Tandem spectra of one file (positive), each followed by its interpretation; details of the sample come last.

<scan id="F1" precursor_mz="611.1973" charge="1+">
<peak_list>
<Peak x="85.0286" int="7" ion="C4H5O2+"/>
<Peak x="129.0544" int="5" ion="C6H9O3+"/>
<Peak x="153.0177" int="15" ion="C7H5O4+"/>
<Peak x="177.0550" int="9" ion="C10H9O3+"/>
<Peak x="195.0287" int="6" ion="C9H7O5+"/>
<Peak x="263.0554" int="5" ion="C13H11O6+"/>
<Peak x="301.0705" int="91" ion="C16H13O6+"/>
<Peak x="302.0742" int="15"/>
<Peak x="303.0865" int="100" ion="C16H15O6+"/>
<Peak x="304.0898" int="17"/>
<Peak x="463.1249" int="7"/>
</peak_list>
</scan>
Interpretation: [M+H]+ of C28H34O15. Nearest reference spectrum Hesperidin, C1(c2ccc(OC)c(O)c2)CC(=O)c2c(O)cc(OC3OC(COC4OC(C)C(O)C(O)C4O)C(O)C(O)C3O)cc2O1; the fit is partial, so an isomer is as likely. Alternative with the same formula: Neohesperidin (COc1ccc(C2CC(=O)c3c(O)cc(OC4OC(CO)C(O)C(O)C4OC4OC(C)C(O)C(O)C4O)cc3O2)cc1O). Belongs to Phenylpropanoids and polyketides > Flavonoids. Eluted at 4.1 min.

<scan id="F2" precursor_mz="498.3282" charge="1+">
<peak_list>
<Peak x="70.0663" int="7"/>
<Peak x="72.0823" int="3"/>
<Peak x="84.0816" int="3"/>
<Peak x="86.0996" int="7"/>
<Peak x="110.0688" int="3"/>
<Peak x="116.0666" int="3"/>
<Peak x="129.1011" int="3"/>
<Peak x="130.0663" int="5"/>
<Peak x="143.1173" int="22" ion="C7H15N2O+"/>
<Peak x="157.0979" int="5"/>
<Peak x="159.0913" int="3"/>
<Peak x="171.1134" int="20" ion="C8H15N2O2+"/>
<Peak x="213.1201" int="4"/>
<Peak x="215.1373" int="7"/>
<Peak x="229.1549" int="100" ion="C11H21N2O3+"/>
<Peak x="230.1605" int="18"/>
<Peak x="270.1806" int="10" ion="C13H24N3O3+"/>
<Peak x="271.1802" int="3"/>
</peak_list>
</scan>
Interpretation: Composition C24H44N5O6+; not identified further. Eluted at 4.2 min.

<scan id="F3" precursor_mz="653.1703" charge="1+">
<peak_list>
<Peak x="103.0388" int="4" ion="C4H7O3+"/>
<Peak x="127.0392" int="12" ion="C6H7O3+"/>
<Peak x="145.0489" int="5" ion="C6H9O4+"/>
<Peak x="187.0620" int="3"/>
<Peak x="328.1871" int="7"/>
<Peak x="332.0503" int="4"/>
<Peak x="347.0768" int="100" ion="C17H15O8+"/>
<Peak x="348.0801" int="24"/>
</peak_list>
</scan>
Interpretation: Composition C29H33O17+; not identified further. Eluted at 4.2 min.

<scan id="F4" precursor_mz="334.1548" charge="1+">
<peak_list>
<Peak x="130.0649" int="100" ion="C9H8N+"/>
<Peak x="131.0681" int="9"/>
<Peak x="144.0802" int="44" ion="C10H10N+"/>
<Peak x="145.0828" int="4"/>
<Peak x="146.0588" int="4" ion="C9H8NO+"/>
<Peak x="154.0651" int="5"/>
<Peak x="171.0916" int="4"/>
<Peak x="188.0701" int="13" ion="C11H10NO2+"/>
<Peak x="257.1074" int="31"/>
<Peak x="258.1139" int="22"/>
<Peak x="259.1217" int="16"/>
<Peak x="260.1250" int="3"/>
</peak_list>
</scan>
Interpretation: C20H19N3O2, [M+H]+: O=C(O)C(Cc1c[nH]c2ccccc12)NCc1c[nH]c2ccccc12 or an isomer (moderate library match). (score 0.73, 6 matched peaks). Eluted at 4.3 min.

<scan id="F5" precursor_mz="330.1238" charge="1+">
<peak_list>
<Peak x="130.0649" int="66" ion="C9H8N+"/>
<Peak x="142.0647" int="4" ion="C10H8N+"/>
<Peak x="144.0801" int="24" ion="C10H10N+"/>
<Peak x="146.0597" int="6" ion="C9H8NO+"/>
<Peak x="154.0655" int="17" ion="C11H8N+"/>
<Peak x="169.0772" int="4"/>
<Peak x="171.0914" int="16" ion="C11H11N2+"/>
<Peak x="188.0714" int="8"/>
<Peak x="218.0963" int="3"/>
<Peak x="243.0908" int="4"/>
<Peak x="244.0994" int="3"/>
<Peak x="245.1067" int="9" ion="C17H13N2+ (loss of C3H3NO2)"/>
<Peak x="256.1005" int="4"/>
<Peak x="257.1073" int="100" ion="C18H13N2+ (loss of C2H3NO2)"/>
<Peak x="258.1140" int="70" ion="C18H14N2+•"/>
<Peak x="259.1216" int="57"/>
<Peak x="260.1259" int="6"/>
<Peak x="284.1180" int="93" ion="C19H14N3+ (loss of CH2O2)"/>
<Peak x="285.1230" int="19"/>
<Peak x="330.1241" int="60" ion="C20H16N3O2+ precursor"/>
</peak_list>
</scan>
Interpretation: C20H16N3O2+; most likely C20H15N3O2 as [M+H]+. No structure assigned. Eluted at 4.3 min.
Ranked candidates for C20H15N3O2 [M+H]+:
- 3,4-bis(1H-indol-3-yl)-1H-pyrrole-2,5-diol, Oc1[nH]c(O)c(-c2c[nH]c3ccccc23)c1-c1c[nH]c2ccccc12: 0.12
- O=C(O)C1Cc2c([nH]c3ccccc23)C(c2c[nH]c3ccccc23)=N1 (in silico): 0.05
- O=C1NC(=O)C2C1c1c[nH]c3cccc(c13)C1Cc3ccccc3N12 (in silico): 0.03
- not listed: 0.80

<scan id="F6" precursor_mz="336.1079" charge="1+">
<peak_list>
<Peak x="117.0575" int="10" ion="C8H7N+•"/>
<Peak x="128.0494" int="9" ion="C9H6N+"/>
<Peak x="129.0549" int="5" ion="C6H9O3+"/>
<Peak x="130.0648" int="19" ion="C9H8N+"/>
<Peak x="144.0806" int="4" ion="C10H10N+"/>
<Peak x="145.0515" int="40" ion="C9H7NO+•"/>
<Peak x="146.0574" int="9"/>
<Peak x="160.0755" int="100" ion="C10H10NO+"/>
<Peak x="161.0788" int="10"/>
</peak_list>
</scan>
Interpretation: Composition C16H18NO7+; not identified further. Eluted at 4.3 min.

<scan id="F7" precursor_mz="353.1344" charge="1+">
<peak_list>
<Peak x="117.0587" int="6"/>
<Peak x="128.0477" int="3"/>
<Peak x="130.0641" int="29" ion="C9H8N+"/>
<Peak x="131.0691" int="4"/>
<Peak x="132.0454" int="3"/>
<Peak x="145.0524" int="23" ion="C9H7NO+•"/>
<Peak x="146.0593" int="5" ion="C9H8NO+"/>
<Peak x="160.0758" int="100" ion="C10H10NO+"/>
<Peak x="161.0780" int="12"/>
<Peak x="305.0876" int="4"/>
</peak_list>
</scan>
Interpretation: Composition C16H21N2O7+; not identified further. This ion alone may not settle the call. Eluted at 4.3 min.

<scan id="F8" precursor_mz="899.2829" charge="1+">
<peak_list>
<Peak x="175.0398" int="4"/>
<Peak x="207.0649" int="100" ion="C11H11O4+"/>
<Peak x="208.0686" int="13"/>
<Peak x="225.0768" int="7"/>
<Peak x="351.1079" int="14" ion="C17H19O8+"/>
<Peak x="352.1097" int="3"/>
<Peak x="369.1182" int="42" ion="C17H21O9+"/>
<Peak x="370.1208" int="7"/>
<Peak x="531.1693" int="4"/>
</peak_list>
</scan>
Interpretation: Composition C40H51O23+; not identified further. Eluted at 4.3 min.

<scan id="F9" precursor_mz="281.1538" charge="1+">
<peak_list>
<Peak x="105.0466" int="4"/>
<Peak x="105.0686" int="7"/>
<Peak x="107.0491" int="100" ion="C7H7O+"/>
<Peak x="108.0528" int="7"/>
<Peak x="119.0881" int="4"/>
<Peak x="121.0646" int="8" ion="C8H9O+"/>
<Peak x="132.0591" int="4"/>
<Peak x="133.0643" int="77" ion="C9H9O+"/>
<Peak x="134.0668" int="7"/>
<Peak x="135.0802" int="7" ion="C9H11O+"/>
<Peak x="145.0639" int="16" ion="C10H9O+"/>
<Peak x="146.0703" int="7"/>
<Peak x="147.0806" int="38" ion="C10H11O+"/>
<Peak x="159.0804" int="6" ion="C11H11O+"/>
<Peak x="159.1178" int="4"/>
<Peak x="161.0957" int="18" ion="C11H13O+"/>
<Peak x="163.0751" int="3"/>
<Peak x="179.0040" int="4"/>
<Peak x="180.0114" int="22"/>
<Peak x="187.1124" int="14" ion="C13H15O+ (loss of C6H6O)"/>
<Peak x="188.1162" int="4"/>
<Peak x="279.0253" int="8"/>
</peak_list>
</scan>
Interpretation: Composition C19H21O2+; not identified further. Eluted at 4.4 min.

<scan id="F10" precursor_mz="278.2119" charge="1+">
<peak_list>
<Peak x="84.0802" int="4" ion="C5H10N+"/>
<Peak x="91.0559" int="4"/>
<Peak x="102.0910" int="30" ion="C5H12NO+"/>
<Peak x="107.0497" int="26" ion="C7H7O+"/>
<Peak x="119.0854" int="100" ion="C9H11+"/>
<Peak x="120.0892" int="8"/>
<Peak x="133.0650" int="23" ion="C9H9O+"/>
<Peak x="147.0797" int="17" ion="C10H11O+"/>
<Peak x="187.1111" int="3"/>
</peak_list>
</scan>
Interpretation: Composition C17H28NO2+; not identified further. Eluted at 4.5 min.

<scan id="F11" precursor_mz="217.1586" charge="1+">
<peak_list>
<Peak x="91.0545" int="15" ion="C7H7+"/>
<Peak x="93.0698" int="10" ion="C7H9+"/>
<Peak x="105.0693" int="10" ion="C8H9+"/>
<Peak x="107.0850" int="21" ion="C8H11+"/>
<Peak x="117.0699" int="15" ion="C9H9+"/>
<Peak x="119.0852" int="100" ion="C9H11+ (loss of C6H10O)"/>
<Peak x="120.0885" int="9"/>
<Peak x="121.0636" int="4"/>
<Peak x="128.0631" int="4"/>
<Peak x="129.0706" int="7" ion="C10H9+ (loss of C5H12O)"/>
<Peak x="133.1012" int="9" ion="C10H13+ (loss of C5H8O)"/>
<Peak x="135.0794" int="5" ion="C9H11O+ (loss of C6H10)"/>
<Peak x="135.1167" int="30" ion="C10H15+ (loss of C5H6O)"/>
<Peak x="141.0703" int="4"/>
<Peak x="142.0774" int="9"/>
<Peak x="143.0843" int="6"/>
<Peak x="146.0708" int="5"/>
<Peak x="157.1015" int="9" ion="C12H13+ (loss of C3H8O)"/>
<Peak x="159.1170" int="5" ion="C12H15+ (loss of C3H6O)"/>
<Peak x="161.0961" int="10" ion="C11H13O+ (loss of C4H8)"/>
<Peak x="175.1084" int="5"/>
<Peak x="217.1572" int="5" ion="C15H21O+ precursor"/>
</peak_list>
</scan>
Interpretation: Composition C15H21O+; not identified further. Likely class: Prenol lipids. Eluted at 4.5 min.
Ranked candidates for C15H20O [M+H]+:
- ar-Turmerone, CC(C)=CC(=O)CC(C)c1ccc(C)cc1: 0.10
- not listed: 0.90

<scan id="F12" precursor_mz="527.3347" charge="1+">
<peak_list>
<Peak x="183.1490" int="4"/>
<Peak x="211.1446" int="4"/>
<Peak x="273.1453" int="27" ion="C15H22NaO3+"/>
<Peak x="274.1473" int="6"/>
<Peak x="275.1606" int="100" ion="C15H24NaO3+"/>
<Peak x="276.1652" int="17"/>
<Peak x="277.1789" int="8" ion="C17H25O3+"/>
<Peak x="384.1552" int="4"/>
</peak_list>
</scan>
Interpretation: Composition C30H48NaO6+; not identified further. Eluted at 4.5 min.

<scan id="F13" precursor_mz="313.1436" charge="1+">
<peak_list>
<Peak x="91.0535" int="4"/>
<Peak x="105.0694" int="4" ion="C8H9+"/>
<Peak x="107.0493" int="9" ion="C7H7O+"/>
<Peak x="119.0494" int="20" ion="C8H7O+"/>
<Peak x="133.0646" int="42" ion="C9H9O+"/>
<Peak x="134.0673" int="4"/>
<Peak x="147.0433" int="100" ion="C9H7O2+"/>
<Peak x="148.0472" int="7"/>
<Peak x="163.0737" int="4"/>
</peak_list>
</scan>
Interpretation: Composition C19H21O4+; not identified further. Likely class: Diarylheptanoids. Eluted at 4.7 min.

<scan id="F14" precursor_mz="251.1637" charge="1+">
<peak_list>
<Peak x="79.0555" int="6"/>
<Peak x="83.0505" int="8"/>
<Peak x="91.0542" int="7" ion="C7H7+"/>
<Peak x="105.0703" int="9" ion="C8H9+"/>
<Peak x="107.0861" int="24" ion="C8H11+"/>
<Peak x="109.0659" int="6"/>
<Peak x="109.0987" int="5"/>
<Peak x="111.0803" int="5" ion="C7H11O+"/>
<Peak x="115.0563" int="5"/>
<Peak x="117.0687" int="16"/>
<Peak x="119.0864" int="4"/>
<Peak x="123.0789" int="4"/>
<Peak x="123.1091" int="5"/>
<Peak x="125.0959" int="14" ion="C8H13O+"/>
<Peak x="133.1012" int="5" ion="C10H13+"/>
<Peak x="135.0799" int="100" ion="C9H11O+"/>
<Peak x="136.0836" int="10"/>
<Peak x="137.0596" int="6" ion="C8H9O2+"/>
<Peak x="137.0963" int="9" ion="C9H13O+"/>
<Peak x="151.1118" int="21" ion="C10H15O+"/>
<Peak x="153.0912" int="17" ion="C9H13O2+ (loss of C6H10O)"/>
<Peak x="179.1069" int="9" ion="C11H15O2+ (loss of C4H8O)"/>
</peak_list>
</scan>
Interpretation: Composition C15H23O3+; not identified further. Eluted at 4.8 min.

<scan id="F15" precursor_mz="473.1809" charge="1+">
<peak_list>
<Peak x="107.0492" int="100" ion="C7H7O+"/>
<Peak x="108.0524" int="7"/>
<Peak x="130.0623" int="5"/>
<Peak x="133.0663" int="31"/>
<Peak x="141.0173" int="5" ion="C6H5O4+"/>
<Peak x="145.0630" int="6"/>
<Peak x="147.0775" int="10"/>
<Peak x="159.0795" int="13" ion="C11H11O+"/>
<Peak x="161.0623" int="5"/>
<Peak x="173.0931" int="8"/>
<Peak x="185.0961" int="6" ion="C13H13O+"/>
<Peak x="199.0779" int="5"/>
<Peak x="217.0846" int="5" ion="C13H13O3+"/>
<Peak x="237.0964" int="5" ion="C9H17O7+"/>
<Peak x="275.1605" int="6"/>
<Peak x="279.1378" int="11" ion="C19H19O2+"/>
</peak_list>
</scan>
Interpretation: Composition C25H29O9+; not identified further. Eluted at 4.9 min.

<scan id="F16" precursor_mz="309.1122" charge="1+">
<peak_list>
<Peak x="119.0490" int="21" ion="C8H7O+"/>
<Peak x="131.0488" int="8" ion="C9H7O+"/>
<Peak x="147.0435" int="100" ion="C9H7O2+ coumaroyl acylium"/>
<Peak x="148.0467" int="9"/>
<Peak x="225.0908" int="14" ion="C15H13O2+ (loss of C4H4O2)"/>
</peak_list>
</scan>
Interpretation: Neutral formula C19H16O4 ([M+H]+); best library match Bisdemethoxycurcumin, SMILES O=C(C=Cc1ccc(O)cc1)CC(=O)C=Cc1ccc(O)cc1. (Diarylheptanoids). Eluted at 5.0 min.

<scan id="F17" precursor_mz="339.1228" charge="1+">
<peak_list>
<Peak x="117.0325" int="13" ion="C8H5O+"/>
<Peak x="119.0489" int="15" ion="C8H7O+"/>
<Peak x="131.0489" int="6" ion="C9H7O+"/>
<Peak x="145.0282" int="74" ion="C9H5O2+"/>
<Peak x="146.0316" int="7"/>
<Peak x="147.0441" int="96" ion="C9H7O2+ coumaroyl acylium"/>
<Peak x="148.0485" int="8"/>
<Peak x="149.0589" int="16" ion="C9H9O2+"/>
<Peak x="177.0547" int="100" ion="C10H9O3+ feruloyl acylium"/>
<Peak x="178.0584" int="8"/>
<Peak x="195.0789" int="3"/>
<Peak x="223.0752" int="10" ion="C15H11O2+"/>
<Peak x="255.0995" int="12"/>
</peak_list>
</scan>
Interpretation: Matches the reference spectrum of Demethoxycurcumin. Formula C20H18O5, ion [M+H]+, structure C(=O)(C=Cc1ccc(O)c(OC)c1)CC(=O)C=Cc1ccc(O)cc1. Belongs to Phenylpropanoids and polyketides > Diarylheptanoids. Eluted at 5.0 min.

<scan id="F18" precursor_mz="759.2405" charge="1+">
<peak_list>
<Peak x="391.1151" int="100" ion="C21H20NaO6+"/>
<Peak x="392.1198" int="22"/>
<Peak x="393.1285" int="11"/>
</peak_list>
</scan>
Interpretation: Composition C42H40NaO12+; not identified further. Likely class: Diarylheptanoids. Eluted at 5.1 min.

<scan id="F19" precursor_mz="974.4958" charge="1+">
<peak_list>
<Peak x="141.0166" int="3"/>
<Peak x="159.0276" int="4"/>
<Peak x="177.1636" int="4"/>
<Peak x="189.1637" int="4"/>
<Peak x="191.1793" int="23" ion="C14H23+"/>
<Peak x="201.1642" int="7" ion="C15H21+"/>
<Peak x="203.0137" int="3"/>
<Peak x="203.1786" int="10" ion="C15H23+"/>
<Peak x="205.1945" int="18" ion="C15H25+"/>
<Peak x="235.1696" int="5" ion="C15H23O2+"/>
<Peak x="247.1690" int="15" ion="C16H23O2+"/>
<Peak x="249.1838" int="4"/>
<Peak x="261.1842" int="8" ion="C17H25O2+"/>
<Peak x="361.0373" int="26"/>
<Peak x="393.3514" int="13" ion="C29H45+"/>
<Peak x="394.3555" int="3"/>
<Peak x="439.3564" int="100" ion="C30H47O2+"/>
<Peak x="440.3601" int="34"/>
<Peak x="441.3639" int="5"/>
<Peak x="641.4047" int="4"/>
</peak_list>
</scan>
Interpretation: Composition C47H76NO20+; not identified further. Eluted at 5.5 min.

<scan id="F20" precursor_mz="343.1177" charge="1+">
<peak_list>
<Peak x="181.0129" int="3" ion="C8H5O5+"/>
<Peak x="285.0750" int="7" ion="C16H13O5+ (loss of C3H6O)"/>
<Peak x="313.0705" int="100" ion="C17H13O6+ (loss of C2H6)"/>
<Peak x="314.0739" int="18"/>
<Peak x="328.0932" int="9"/>
<Peak x="343.1175" int="35" ion="C19H19O6+ precursor"/>
</peak_list>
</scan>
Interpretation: Putatively 6-Demethoxytangeretin (C19H18O6, [M+H]+): COc1ccc(-c2cc(=O)c3c(OC)cc(OC)c(OC)c3o2)cc1. Class: Phenylpropanoids and polyketides > Flavonoids. Eluted at 5.5 min.

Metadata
Source given for the study: food metagenome
Instrument: maXis
Food category: food_source_plant
Setting: solid material, frozen
Extract: ethanol-water (19:1)
Material: Cabbage_red_raw
Method: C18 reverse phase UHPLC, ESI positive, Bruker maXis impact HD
Dataset: GFOP - Food - Beverage - Data set 1
